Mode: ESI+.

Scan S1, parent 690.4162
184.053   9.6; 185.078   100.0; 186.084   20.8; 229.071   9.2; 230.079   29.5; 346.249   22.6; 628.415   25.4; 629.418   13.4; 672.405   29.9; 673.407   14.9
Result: Ion C38H53FN7O4+; neutral C38H52FN7O4, RDBE 16; structure open. RT = 3.4 min.
Peaks:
- m/z 229.071 C11H9N4O2+
- m/z 628.415 C37H51FN7O+ (CH2O3 lost)
- m/z 629.418 C37H53N6O3+ (CFNO lost)
- m/z 672.405 C38H51FN7O3+ (H2O lost)

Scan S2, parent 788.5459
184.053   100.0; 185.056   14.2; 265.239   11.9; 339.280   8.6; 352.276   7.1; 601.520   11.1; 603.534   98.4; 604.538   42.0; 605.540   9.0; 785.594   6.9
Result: Level 3: PS 36:2 | C42H78NO10P | [M+H]+. RT = 9.2 min.
Peaks:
- m/z 601.520 C39H69O4+
- m/z 603.534 C39H71O4+

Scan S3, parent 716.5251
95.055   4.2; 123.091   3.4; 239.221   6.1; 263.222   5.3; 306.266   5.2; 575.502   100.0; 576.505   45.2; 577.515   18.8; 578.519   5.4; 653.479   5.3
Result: Fragments are those of a phosphatidylethanolamine. Mass fits PE 34:2, C39H74NO8P, as [M+H]+. RT = 6.8 min.
Peaks:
- m/z 263.222 C14H31O4+
- m/z 575.502 C37H67O4+

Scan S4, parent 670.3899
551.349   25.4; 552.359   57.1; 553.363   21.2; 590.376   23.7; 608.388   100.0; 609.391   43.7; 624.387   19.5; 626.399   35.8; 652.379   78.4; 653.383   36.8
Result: Formula only (level 4): C35H49F2N7O4, [M+H]+. RT = 3.9 min.
Peaks:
- m/z 608.388 C34H48F2N7O+ (CH2O3 lost)
- m/z 626.399 C34H50F2N7O2+ (CO2 lost)
- m/z 652.379 C35H48F2N7O3+ (H2O lost)

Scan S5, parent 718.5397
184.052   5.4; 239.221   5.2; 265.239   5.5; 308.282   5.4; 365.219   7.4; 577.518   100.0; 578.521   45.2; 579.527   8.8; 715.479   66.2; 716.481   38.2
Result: Fragments are those of a phosphatidylethanolamine. Mass fits PE 34:1, C39H76NO8P, as [M+H]+. RT = 6.4 min.
Peaks:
- m/z 577.518 C37H69O4+

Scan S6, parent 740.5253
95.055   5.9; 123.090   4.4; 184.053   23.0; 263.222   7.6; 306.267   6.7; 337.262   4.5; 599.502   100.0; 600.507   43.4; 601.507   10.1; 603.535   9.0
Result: PE 36:4, C41H74NO8P, [M+H]+; phosphatidylethanolamine by its class-specific fragments. RT = 9.3 min.
Peaks:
- m/z 263.222 C14H31O4+
- m/z 599.502 C39H67O4+
- m/z 603.535 C39H71O4+

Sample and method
Organism: Amanita protecta
Instrument: impact HD
Study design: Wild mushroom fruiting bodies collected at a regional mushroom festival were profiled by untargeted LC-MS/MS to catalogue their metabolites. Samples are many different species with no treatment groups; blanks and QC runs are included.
Material: mushroom fruiting body tissue
Extract: methanol
Setting: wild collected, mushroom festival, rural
Data set: Mount Pisgah Mushrooms 2019 Samples
Keywords: Mushrooms, Mount Pisgah
Repository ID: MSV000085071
